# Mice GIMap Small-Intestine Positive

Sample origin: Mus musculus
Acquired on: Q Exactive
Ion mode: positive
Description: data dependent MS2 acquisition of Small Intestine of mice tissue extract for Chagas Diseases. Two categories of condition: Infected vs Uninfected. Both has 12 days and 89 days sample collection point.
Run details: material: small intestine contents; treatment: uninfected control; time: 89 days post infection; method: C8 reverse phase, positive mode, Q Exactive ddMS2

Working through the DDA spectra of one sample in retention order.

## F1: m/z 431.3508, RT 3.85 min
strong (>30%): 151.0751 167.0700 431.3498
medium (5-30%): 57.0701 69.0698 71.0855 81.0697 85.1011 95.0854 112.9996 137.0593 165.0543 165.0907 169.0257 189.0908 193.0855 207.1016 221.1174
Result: Ion formula C28H47O3+; adduct and structure open. Estimated probability 0.99.
Peak formulas, by exact mass: m/z 57.0701 C4H9+; m/z 69.0698 C5H9+; m/z 71.0855 C5H11+; m/z 81.0697 C6H9+; m/z 85.1011 C6H13+; m/z 95.0854 C7H11+; m/z 137.0593 C8H9O2+; m/z 151.0751 C9H11O2+; m/z 165.0543 C9H9O3+; m/z 165.0907 C10H13O2+; m/z 167.0700 C9H11O3+; m/z 189.0908 C12H13O2+; m/z 193.0855 C11H13O3+; m/z 207.1016 C12H15O3+; m/z 221.1174 C13H17O3+; m/z 431.3498 C28H47O3+ (precursor)

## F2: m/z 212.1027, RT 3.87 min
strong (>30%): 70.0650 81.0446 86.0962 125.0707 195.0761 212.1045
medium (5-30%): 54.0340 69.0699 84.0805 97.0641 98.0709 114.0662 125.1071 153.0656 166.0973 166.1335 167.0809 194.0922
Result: Ion formula C9H14N3O3+; adduct and structure open. Estimated probability 0.98.
Peak formulas, by exact mass: m/z 54.0340 C3H4N+ (C6H10N2O3 lost); m/z 69.0699 C5H9+ (C4H5N3O3 lost); m/z 70.0650 C4H8N+ (C5H6N2O3 lost); m/z 81.0446 C4H5N2+ (C5H9NO3 lost); m/z 84.0805 C5H10N+ (C4H4N2O3 lost); m/z 86.0962 C5H12N+ (C4H2N2O3 lost); m/z 97.0641 C6H9O+ (C3H5N3O2 lost); m/z 98.0709 C4H8N3+ (C5H6O3 lost); m/z 114.0662 C4H8N3O+ (C5H6O2 lost); m/z 125.0707 C6H9N2O+ (C3H5NO2 lost); m/z 125.1071 C7H13N2+ (C2HNO3 lost); m/z 153.0656 C7H9N2O2+ (C2H5NO lost); m/z 166.0973 C8H12N3O+ (CH2O2 lost); m/z 167.0809 C8H11N2O2+ (CH3NO lost); m/z 194.0922 C9H12N3O2+ (H2O lost); m/z 195.0761 C9H11N2O3+ (NH3 lost); m/z 212.1045 C9H14N3O3+ (precursor)

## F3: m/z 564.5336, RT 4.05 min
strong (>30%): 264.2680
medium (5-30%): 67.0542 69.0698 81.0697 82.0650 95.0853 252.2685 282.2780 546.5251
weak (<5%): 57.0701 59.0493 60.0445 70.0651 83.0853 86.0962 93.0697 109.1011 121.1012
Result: Head-group and chain ions give ceramide: Cer 18:1;O2/18:1, C36H69NO3, [M+H]+. Double-bond positions are not determined.
Peak formulas, by exact mass: m/z 60.0445 C2H6NO+; m/z 67.0542 C5H7+; m/z 69.0698 C5H9+; m/z 81.0697 C6H9+; m/z 82.0650 C5H8N+; m/z 93.0697 C7H9+; m/z 95.0853 C7H11+; m/z 252.2685 C17H34N+; m/z 264.2680 C18H34N+; m/z 282.2780 C18H36NO+; m/z 546.5251 C36H68NO2+ (H2O lost)
